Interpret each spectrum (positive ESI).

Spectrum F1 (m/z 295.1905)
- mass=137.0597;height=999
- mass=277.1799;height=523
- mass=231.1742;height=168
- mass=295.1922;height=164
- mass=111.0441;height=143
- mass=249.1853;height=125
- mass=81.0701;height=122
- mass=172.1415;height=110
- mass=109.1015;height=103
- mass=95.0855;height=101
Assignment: Composition C17H27O4+; not identified further. (p = 0.99). Eluted at 526 s.
Assigned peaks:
  81.0701 C6H9+
  95.0855 C7H11+
  109.1015 C8H13+
  111.0441 C6H7O2+
  137.0597 C8H9O2+
  231.1742 C16H23O+
  249.1853 C16H25O2+
  277.1799 C17H25O3+
  295.1922 precursor

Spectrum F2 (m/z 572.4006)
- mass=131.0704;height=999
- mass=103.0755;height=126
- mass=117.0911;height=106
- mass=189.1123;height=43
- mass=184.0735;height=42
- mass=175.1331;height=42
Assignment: Ion C27H58NO11+, likely [M+NH4]+ of C27H54O11; structure open. (p = 0.99). Eluted at 501 s.
Assigned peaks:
  103.0755 C5H11O2+
  117.0911 C6H13O2+
  131.0704 C6H11O3+
  175.1331 C9H19O3+
  189.1123 C9H17O4+
Chance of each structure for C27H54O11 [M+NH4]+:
  CC(O)COC(C)COC(C)COC(C)COC(C)COC(C)COC(C)COC(C)COC(C)C(=O)O (in silico), p=0.21
  CC(O)COC(C)COC(C)COC(C)C(=O)OC(C)COC(C)COC(C)COC(C)COC(C)CO, p=0.06
  CC(O)COC(C)COC(C)COC(C)COC(C)COC(C)COC(C)COC(C)COCCC(=O)O, p=0.04
  other, p=0.69

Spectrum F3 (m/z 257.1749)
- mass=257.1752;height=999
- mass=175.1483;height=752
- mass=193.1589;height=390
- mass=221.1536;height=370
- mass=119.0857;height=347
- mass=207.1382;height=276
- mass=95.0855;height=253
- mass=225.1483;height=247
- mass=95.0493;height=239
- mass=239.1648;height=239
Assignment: Composition C14H25O4+; not identified further. Likely class: Fatty Acyls. (p = 1.00). Eluted at 510 s.
Assigned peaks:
  95.0493 C6H7O+
  95.0855 C7H11+
  119.0857 C9H11+
  175.1483 C13H19+
  193.1589 C13H21O+
  207.1382 C13H19O2+
  221.1536 C14H21O2+
  225.1483 C13H21O3+
  239.1648 C14H23O3+
  257.1752 precursor

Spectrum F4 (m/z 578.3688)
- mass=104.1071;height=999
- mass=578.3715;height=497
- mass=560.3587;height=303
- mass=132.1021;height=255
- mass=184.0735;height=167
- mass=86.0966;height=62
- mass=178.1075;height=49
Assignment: Best ion formula, uncertain: C32H52NO8+. (p = 0.52). Eluted at 525 s.
Assigned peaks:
  86.0966 C5H12N+
  104.1071 C5H14NO+
  132.1021 C6H14NO2+
  178.1075 C7H16NO4+
  184.0735 C9H12O4+•
  560.3587 C32H50NO7+
  578.3715 precursor

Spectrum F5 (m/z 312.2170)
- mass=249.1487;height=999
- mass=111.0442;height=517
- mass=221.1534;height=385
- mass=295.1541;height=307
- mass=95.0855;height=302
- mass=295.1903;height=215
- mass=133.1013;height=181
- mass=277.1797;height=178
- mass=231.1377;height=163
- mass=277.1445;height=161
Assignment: Ion C17H30NO4+, likely [M+NH4]+ of C17H26O4; structure open. (p = 0.86). Eluted at 518 s.
Assigned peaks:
  95.0855 C7H11+
  111.0442 C6H7O2+
  133.1013 C10H13+
  221.1534 C14H21O2+
  231.1377 C15H19O2+
  249.1487 C15H21O3+
  277.1797 C17H25O3+
  295.1903 C17H27O4+

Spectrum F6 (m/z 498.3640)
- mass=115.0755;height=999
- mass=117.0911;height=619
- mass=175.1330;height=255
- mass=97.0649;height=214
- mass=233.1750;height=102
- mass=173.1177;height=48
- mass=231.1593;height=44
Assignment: Ion C24H52NO9+, likely [M+NH4]+ of C24H48O9; structure open. (p = 0.92). Eluted at 474 s.
Assigned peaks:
  97.0649 C6H9O+
  115.0755 C6H11O2+
  117.0911 C6H13O2+
  173.1177 C9H17O3+
  175.1330 C9H19O3+
  231.1593 C12H23O4+
  233.1750 C12H25O4+

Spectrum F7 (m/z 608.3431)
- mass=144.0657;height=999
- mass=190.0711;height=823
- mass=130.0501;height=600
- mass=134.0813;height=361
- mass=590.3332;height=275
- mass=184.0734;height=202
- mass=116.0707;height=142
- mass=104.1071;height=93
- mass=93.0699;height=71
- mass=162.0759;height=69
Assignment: Precursor ion composition C32H50NO10+; no structure assigned. Eluted at 527 s.
Assigned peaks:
  93.0699 C7H9+
  104.1071 C5H14NO+
  116.0707 C5H10NO2+
  130.0501 C5H8NO3+
  134.0813 C5H12NO3+
  144.0657 C6H10NO3+
  162.0759 C6H12NO4+
  184.0734 C9H12O4+•
  190.0711 C7H12NO5+
  590.3332 C32H48NO9+

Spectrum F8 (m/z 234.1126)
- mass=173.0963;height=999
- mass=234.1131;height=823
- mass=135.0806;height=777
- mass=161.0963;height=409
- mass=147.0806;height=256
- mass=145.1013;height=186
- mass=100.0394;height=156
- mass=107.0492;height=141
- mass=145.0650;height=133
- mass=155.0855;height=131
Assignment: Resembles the [M+H]+ spectrum of Metaxalone (Cc1cc(C)cc(OCC2CNC(=O)O2)c1, m/z 222.1125); the precursor differs by +C. So [M+H]+ of C13H15NO3. Treat the relationship as a lead only. Eluted at 478 s.
Assigned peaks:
  100.0394 C4H6NO2+
  107.0492 C7H7O+
  135.0806 C9H11O+
  145.0650 C10H9O+
  145.1013 C11H13+
  147.0806 C10H11O+
  155.0855 C12H11+
  161.0963 C11H13O+
  173.0963 C12H13O+
  234.1131 precursor

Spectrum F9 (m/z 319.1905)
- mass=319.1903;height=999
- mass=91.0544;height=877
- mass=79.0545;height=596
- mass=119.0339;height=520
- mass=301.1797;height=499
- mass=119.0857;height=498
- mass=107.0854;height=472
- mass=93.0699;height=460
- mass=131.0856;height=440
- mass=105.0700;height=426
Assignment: Level 3: related to the [M+H-H2O]+ ion of FA 18:4+1O, CCC=CCC1C(=O)C=CC1CCCCCCCC(=O)O, with +CO2 (+43.9898 Da). That gives C19H27O4+. The link is tentative. Eluted at 529 s.
Assigned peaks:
  79.0545 C6H7+
  91.0544 C7H7+
  93.0699 C7H9+
  105.0700 C8H9+
  107.0854 C8H11+
  119.0857 C9H11+
  131.0856 C10H11+
  301.1797 C19H25O3+
  319.1903 precursor

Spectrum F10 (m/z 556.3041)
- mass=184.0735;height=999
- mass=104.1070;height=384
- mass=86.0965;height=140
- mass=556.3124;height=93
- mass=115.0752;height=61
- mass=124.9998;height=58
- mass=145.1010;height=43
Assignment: Composition C28H47NO8P+; not identified further. (p = 0.99). Eluted at 496 s.
Assigned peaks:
  86.0965 C5H12N+
  104.1070 C5H14NO+
  115.0752 C6H11O2+
  124.9998 C2H6O4P+
  145.1010 C11H13+
  184.0735 C5H15NO4P+

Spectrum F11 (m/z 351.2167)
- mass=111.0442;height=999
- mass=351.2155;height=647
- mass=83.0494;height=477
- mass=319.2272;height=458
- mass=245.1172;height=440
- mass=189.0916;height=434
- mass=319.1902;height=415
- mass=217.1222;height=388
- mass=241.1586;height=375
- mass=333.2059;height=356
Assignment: Composition C20H31O5+; not identified further. (p = 0.99). Eluted at 491 s.
Assigned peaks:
  83.0494 C5H7O+
  111.0442 C6H7O2+
  189.0916 C12H13O2+
  217.1222 C14H17O2+
  241.1586 C17H21O+
  319.1902 C19H27O4+
  333.2059 C20H29O4+
  351.2155 precursor

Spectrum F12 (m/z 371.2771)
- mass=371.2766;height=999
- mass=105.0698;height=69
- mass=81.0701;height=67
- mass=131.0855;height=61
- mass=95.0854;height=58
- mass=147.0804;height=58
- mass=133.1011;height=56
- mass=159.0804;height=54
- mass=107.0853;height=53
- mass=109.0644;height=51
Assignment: Ion C19H40NaO5+, likely [M+Na]+ of C19H40O5; structure open. This ion alone may not settle the call. (p = 0.93). Eluted at 508 s.
Assigned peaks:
  81.0701 C6H9+
  95.0854 C7H11+
  105.0698 C8H9+
  107.0853 C8H11+
  109.0644 C7H9O+
  131.0855 C10H11+
  133.1011 C10H13+
  371.2766 precursor

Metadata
Source given for the study: Ocean Environmental Samples
Mass spectrometer: Q Exactive
Method: Q Exactive
Study: 220420 EcoHABMBARI0421 EnvMetabOrbi
